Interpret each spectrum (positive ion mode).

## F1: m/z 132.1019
69.0707 (int. 3)
78.9998 (int. 4)
79.0188 (int. 4)
79.9974 (int. 2)
86.0972 (int. 100) C5H12N+ loss of CH2O2
88.0050 (int. 23)
89.0028 (int. 9)
90.0557 (int. 2)
97.0102 (int. 2)
115.9648 (int. 3)
132.1023 (int. 4) C6H14NO2+ precursor
Result: Likely formula C6H13NO2 ([M+H]+, ion C6H14NO2+). tR 12.1 min.
Possible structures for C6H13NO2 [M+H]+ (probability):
- Leucine, CC(C)CC(N)C(=O)O (13%)
- Isoleucine, CCC(C)C(N)C(=O)O (6%)
- Norleucine, CCCCC(N)C(=O)O (4%)
- something else (77%)

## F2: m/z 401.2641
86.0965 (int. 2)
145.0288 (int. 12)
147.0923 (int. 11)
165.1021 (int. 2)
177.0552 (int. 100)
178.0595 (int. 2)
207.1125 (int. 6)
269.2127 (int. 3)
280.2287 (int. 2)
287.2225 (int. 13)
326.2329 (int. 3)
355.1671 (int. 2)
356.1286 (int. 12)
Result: Unknown. tR 11.8 min.

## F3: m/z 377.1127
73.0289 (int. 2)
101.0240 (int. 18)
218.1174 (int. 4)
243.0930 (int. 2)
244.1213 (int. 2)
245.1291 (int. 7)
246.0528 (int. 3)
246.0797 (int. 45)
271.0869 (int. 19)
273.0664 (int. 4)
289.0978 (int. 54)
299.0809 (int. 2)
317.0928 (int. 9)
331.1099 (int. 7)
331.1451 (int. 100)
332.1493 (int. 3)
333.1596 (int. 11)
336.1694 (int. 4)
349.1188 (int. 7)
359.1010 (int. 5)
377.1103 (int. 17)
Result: Not annotated. tR 12.2 min.

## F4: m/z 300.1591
57.0709 (int. 5) C4H9+
62.0608 (int. 4) C2H8NO+
69.0704 (int. 3)
72.9697 (int. 2)
80.0501 (int. 4) C5H6N+
81.0340 (int. 3)
81.0708 (int. 3)
83.0867 (int. 2)
95.0497 (int. 3)
95.0863 (int. 3)
102.0916 (int. 6) C5H12NO+
106.0656 (int. 9) C7H8N+
108.0813 (int. 9) C7H10N+
109.0289 (int. 3)
121.0647 (int. 3)
123.1179 (int. 3)
148.0598 (int. 3)
150.0918 (int. 100) C9H12NO+
151.0753 (int. 2)
151.0955 (int. 4)
163.0747 (int. 2)
198.0917 (int. 8) C13H12NO+
198.1255 (int. 2)
240.1030 (int. 3)
250.2101 (int. 4)
254.1187 (int. 5) C16H16NO2+ loss of C2H6O
254.1543 (int. 14) C17H20NO+ loss of CH2O2
272.1645 (int. 4)
282.0794 (int. 4)
282.1493 (int. 7) C18H20NO2+ loss of H2O
298.3132 (int. 3)
300.1609 (int. 32) C18H22NO3+ precursor
Result: Composition C18H22NO3+; not identified further. tR 11.9 min.

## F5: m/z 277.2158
55.0550 (int. 8) C4H7+
67.0551 (int. 15) C5H7+
69.0707 (int. 13) C5H9+
71.0864 (int. 7) C5H11+
79.0549 (int. 13) C6H7+
81.0707 (int. 22) C6H9+
83.0863 (int. 8) C6H11+
93.0706 (int. 30) C7H9+
95.0495 (int. 6) C6H7O+
95.0863 (int. 17) C7H11+
97.1019 (int. 7) C7H13+
105.0706 (int. 8) C8H9+
107.0862 (int. 24) C8H11+
109.1016 (int. 13) C8H13+
111.0812 (int. 8) C7H11O+
115.9645 (int. 11)
119.0860 (int. 9) C9H11+
121.1017 (int. 26) C9H13+
133.1018 (int. 12) C10H13+
135.1174 (int. 29) C10H15+
137.0963 (int. 6) C9H13O+
147.1173 (int. 10) C11H15+
149.1330 (int. 17) C11H17+
151.1120 (int. 8) C10H15O+
161.1329 (int. 8) C12H17+
163.1122 (int. 6) C11H15O+
163.1484 (int. 7) C12H19+
165.1280 (int. 6) C11H17O+
171.1171 (int. 6)
207.1386 (int. 6) C13H19O2+ loss of C5H10
221.1547 (int. 6) C14H21O2+ loss of C4H8
232.1344 (int. 7)
241.1965 (int. 6) C18H25+ loss of 2 H2O
249.0909 (int. 7)
259.2058 (int. 14) C18H27O+ loss of H2O
277.2173 (int. 100) C18H29O2+ precursor
Result: Composition C18H29O2+; not identified further. tR 12.4 min.

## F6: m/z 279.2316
57.0707 (int. 16) C4H9+
67.0551 (int. 66) C5H7+
69.0708 (int. 23) C5H9+
71.0864 (int. 19) C5H11+
81.0707 (int. 100) C6H9+
83.0863 (int. 16) C6H11+
85.1020 (int. 28) C6H13+
93.0705 (int. 12) C7H9+
95.0863 (int. 96) C7H11+
97.1017 (int. 12) C7H13+
99.0814 (int. 22) C6H11O+
107.0863 (int. 18) C8H11+
109.0290 (int. 34) C6H5O2+
109.1019 (int. 45) C8H13+
113.0967 (int. 40) C7H13O+
121.1016 (int. 16) C9H13+
122.0605 (int. 14)
123.1174 (int. 41) C9H15+
131.0861 (int. 12) C10H11+
133.1018 (int. 21) C10H13+
135.1170 (int. 14) C10H15+
137.1331 (int. 33) C10H17+
147.1175 (int. 23) C11H15+
148.0188 (int. 13)
149.0237 (int. 11)
149.1325 (int. 18) C11H17+
164.0791 (int. 15)
173.1333 (int. 21)
209.1544 (int. 12) C13H21O2+ loss of C5H10
215.1438 (int. 28)
233.1531 (int. 22)
243.2118 (int. 13) C18H27+ loss of 2 H2O
251.0824 (int. 79)
261.1477 (int. 22)
261.2213 (int. 13)
279.2330 (int. 82) C18H31O2+ precursor
Result: Composition C18H31O2+; not identified further. tR 12.0 min.

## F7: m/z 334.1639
57.0704 (int. 3)
69.0708 (int. 3)
81.0340 (int. 3)
81.0708 (int. 3)
86.0969 (int. 3)
88.0763 (int. 3)
95.0856 (int. 2)
102.0918 (int. 2)
219.0895 (int. 4)
220.0981 (int. 14) C12H14NO3+
232.0978 (int. 32) C13H14NO3+
253.0535 (int. 3)
260.1606 (int. 3)
270.2802 (int. 5)
271.2840 (int. 24)
272.2853 (int. 13)
288.1606 (int. 100) C17H22NO3+ loss of CH2O2
288.1975 (int. 5)
289.1647 (int. 6)
316.1902 (int. 3)
316.2285 (int. 5)
Result: Likely formula C18H23NO5 ([M+H]+, ion C18H24NO5+). tR 12.4 min.

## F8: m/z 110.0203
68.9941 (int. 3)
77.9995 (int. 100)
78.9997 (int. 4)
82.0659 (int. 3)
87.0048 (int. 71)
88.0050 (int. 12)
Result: No annotation. tR 12.3 min.

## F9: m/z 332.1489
78.9538 (int. 1)
86.0971 (int. 3) C5H12N+
95.0494 (int. 2) C6H7O+
145.0648 (int. 2) C10H9O+
156.1387 (int. 3)
162.0915 (int. 3) C10H12NO+
166.0843 (int. 1)
177.0519 (int. 4)
188.1077 (int. 3) C12H14NO+
190.0872 (int. 9) C11H12NO2+
191.0941 (int. 2) C11H13NO2+•
195.0619 (int. 5)
200.1073 (int. 2) C13H14NO+
202.0882 (int. 3) C12H12NO2+
204.1030 (int. 5) C12H14NO2+
216.1030 (int. 2) C13H14NO2+
218.0830 (int. 2) C12H12NO3+
220.0975 (int. 18) C12H14NO3+
220.1341 (int. 2) C13H18NO2+
228.1025 (int. 9) C14H14NO2+
244.0980 (int. 3) C14H14NO3+ loss of C4H8O2
248.0916 (int. 2)
264.1223 (int. 3)
272.0965 (int. 2)
272.1303 (int. 2) C16H18NO3+ loss of C2H4O2
286.1455 (int. 6) C17H20NO3+ loss of CH2O2
286.1811 (int. 3)
291.1205 (int. 2)
296.1298 (int. 5) C18H18NO3+ loss of 2 H2O
309.0441 (int. 2)
314.1412 (int. 12) C18H20NO4+ loss of H2O
314.2170 (int. 5)
332.1504 (int. 100) C18H22NO5+ precursor
Result: Likely formula C18H21NO5 ([M+H]+, ion C18H22NO5+). tR 11.9 min.

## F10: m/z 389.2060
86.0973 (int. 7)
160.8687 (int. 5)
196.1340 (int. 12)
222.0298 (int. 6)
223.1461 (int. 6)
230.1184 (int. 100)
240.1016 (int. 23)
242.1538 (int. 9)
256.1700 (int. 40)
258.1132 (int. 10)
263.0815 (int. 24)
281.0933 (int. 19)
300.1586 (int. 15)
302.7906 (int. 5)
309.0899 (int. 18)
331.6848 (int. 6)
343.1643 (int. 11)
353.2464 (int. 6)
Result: Unassigned. tR 12.0 min.

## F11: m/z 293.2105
55.0552 (int. 12) C4H7+
57.0344 (int. 13) C3H5O+
67.0551 (int. 20) C5H7+
69.0706 (int. 23) C5H9+
81.0707 (int. 37) C6H9+
83.0861 (int. 16) C6H11+
93.0706 (int. 21) C7H9+
95.0498 (int. 21) C6H7O+
95.0862 (int. 43) C7H11+
99.0812 (int. 14) C6H11O+
105.0705 (int. 16) C8H9+
107.0863 (int. 21) C8H11+
109.0654 (int. 36) C7H9O+
109.1018 (int. 18) C8H13+
111.0811 (int. 12) C7H11O+
119.0859 (int. 24) C9H11+
121.1017 (int. 18) C9H13+
123.0809 (int. 35) C8H11O+
123.1174 (int. 14) C9H15+
133.1017 (int. 19) C10H13+
135.0445 (int. 15) C8H7O2+
135.1176 (int. 17) C10H15+
137.0967 (int. 19) C9H13O+
145.1020 (int. 13) C11H13+
147.1176 (int. 20) C11H15+
149.0966 (int. 22) C10H13O+
151.1123 (int. 40) C10H15O+
159.1177 (int. 18) C12H15+
163.1122 (int. 21) C11H15O+
173.1328 (int. 14) C13H17+
177.1278 (int. 17) C12H17O+
219.1754 (int. 15) C15H23O+ loss of C3H6O2
223.1337 (int. 13) C13H19O3+ loss of C5H10
227.0816 (int. 13)
275.2014 (int. 76) C18H27O2+ loss of H2O
293.2131 (int. 100) C18H29O3+ precursor
Result: Composition C18H29O3+; not identified further. tR 12.3 min.

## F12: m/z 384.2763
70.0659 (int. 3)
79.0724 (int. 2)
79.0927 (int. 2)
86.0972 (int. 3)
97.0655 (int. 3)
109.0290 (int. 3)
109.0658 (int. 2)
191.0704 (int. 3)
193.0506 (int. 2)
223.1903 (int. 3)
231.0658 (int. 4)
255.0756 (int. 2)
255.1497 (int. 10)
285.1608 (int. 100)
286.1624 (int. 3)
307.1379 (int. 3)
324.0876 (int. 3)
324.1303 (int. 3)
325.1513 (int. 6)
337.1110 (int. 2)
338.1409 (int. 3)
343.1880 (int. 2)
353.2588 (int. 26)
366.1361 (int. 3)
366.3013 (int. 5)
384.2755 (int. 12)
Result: Unknown. tR 11.8 min.

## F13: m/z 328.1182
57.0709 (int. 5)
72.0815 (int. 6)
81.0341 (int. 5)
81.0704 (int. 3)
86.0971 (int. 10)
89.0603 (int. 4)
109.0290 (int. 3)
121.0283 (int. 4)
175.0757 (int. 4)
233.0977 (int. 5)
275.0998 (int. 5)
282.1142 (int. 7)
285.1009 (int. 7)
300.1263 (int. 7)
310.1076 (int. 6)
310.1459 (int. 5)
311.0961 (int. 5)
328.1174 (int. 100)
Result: No annotation. tR 12.2 min.

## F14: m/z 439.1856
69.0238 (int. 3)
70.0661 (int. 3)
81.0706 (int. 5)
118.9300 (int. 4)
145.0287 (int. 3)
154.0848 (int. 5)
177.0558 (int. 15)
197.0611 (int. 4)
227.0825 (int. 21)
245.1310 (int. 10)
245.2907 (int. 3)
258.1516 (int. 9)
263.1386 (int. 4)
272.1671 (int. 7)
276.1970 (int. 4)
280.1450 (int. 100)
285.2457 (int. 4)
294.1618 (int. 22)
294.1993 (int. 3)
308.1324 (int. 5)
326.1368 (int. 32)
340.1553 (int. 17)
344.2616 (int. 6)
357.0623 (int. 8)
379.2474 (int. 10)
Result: Unassigned. tR 12.2 min.

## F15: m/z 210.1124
68.0503 (int. 7) C4H6N+
69.0706 (int. 5) C5H9+
70.0659 (int. 7) C4H8N+
80.0503 (int. 14) C5H6N+
81.0343 (int. 15) C5H5O+
86.0972 (int. 13) C5H12N+
94.0658 (int. 2)
96.0452 (int. 4) C5H6NO+
98.0606 (int. 2)
108.0449 (int. 13) C6H6NO+
126.0555 (int. 4) C6H8NO2+ loss of C5H8O
136.1125 (int. 70) C9H14N+ loss of C2H2O3
137.1159 (int. 2)
146.0969 (int. 25) C10H12N+ loss of CH2O2 + H2O
153.0700 (int. 3)
155.0859 (int. 11)
164.1075 (int. 100) C10H14NO+ loss of CH2O2
165.0704 (int. 3)
165.1127 (int. 3)
182.1181 (int. 66) C10H16NO2+ loss of CO
183.0810 (int. 44)
183.1208 (int. 2)
183.1500 (int. 5)
192.1023 (int. 4)
193.0985 (int. 3)
210.1119 (int. 12) C11H16NO3+ precursor
Result: Composition C11H16NO3+; not identified further. Class: Carboxylic acids and derivatives. tR 11.8 min.

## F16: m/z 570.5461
57.9132 (int. 6)
60.0452 (int. 29) C2H6NO+
71.0864 (int. 7) C5H11+
81.0705 (int. 10) C6H9+
83.0862 (int. 12) C6H11+
95.0862 (int. 22) C7H11+
97.1017 (int. 10) C7H13+
109.1015 (int. 11) C8H13+
142.9984 (int. 7)
254.2855 (int. 8) C17H36N+
266.2850 (int. 46) C18H36N+
268.2658 (int. 29) C17H34NO+
284.2955 (int. 94) C18H38NO+
298.3141 (int. 7)
302.3105 (int. 8)
308.2967 (int. 9) C20H38NO+
326.3059 (int. 14) C20H40NO2+
390.4541 (int. 7)
395.2302 (int. 7)
403.2765 (int. 7)
534.5245 (int. 56)
552.5374 (int. 100) C35H70NO3+ loss of H2O
Result: Likely formula C35H71NO4 ([M+H]+, ion C35H72NO4+). tR 12.4 min.

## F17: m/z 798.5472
184.0737 (int. 11) C5H15NO4P+
312.2913 (int. 14) C19H38NO2+
315.2871 (int. 4)
326.3064 (int. 11) C20H40NO2+
520.5023 (int. 6)
538.5206 (int. 100) C34H68NO3+
596.3966 (int. 4) C29H59NO9P+
743.0058 (int. 5)
Result: Likely formula C40H80NO12P ([M+H]+, ion C40H81NO12P+). Class: Sphingolipids. tR 12.3 min.

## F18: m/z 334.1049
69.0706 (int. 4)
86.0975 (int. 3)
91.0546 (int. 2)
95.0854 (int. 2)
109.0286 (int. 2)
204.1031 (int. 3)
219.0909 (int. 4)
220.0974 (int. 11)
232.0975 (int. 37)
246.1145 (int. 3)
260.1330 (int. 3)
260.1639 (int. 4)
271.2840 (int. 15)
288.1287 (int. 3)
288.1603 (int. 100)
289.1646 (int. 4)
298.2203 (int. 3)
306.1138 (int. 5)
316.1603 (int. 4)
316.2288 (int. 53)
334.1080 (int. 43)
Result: Unknown. tR 12.5 min.

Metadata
Source given for the study: cereal vinegar sediment (food)
Instrument: Q Exactive HF-X
Method: positive mode, HSS T3, Q Exactive HF-X
Material: cereal vinegar sediment
Extract: 80% methanol
Data set: LC-MS raw data for cereal vinegar sediments
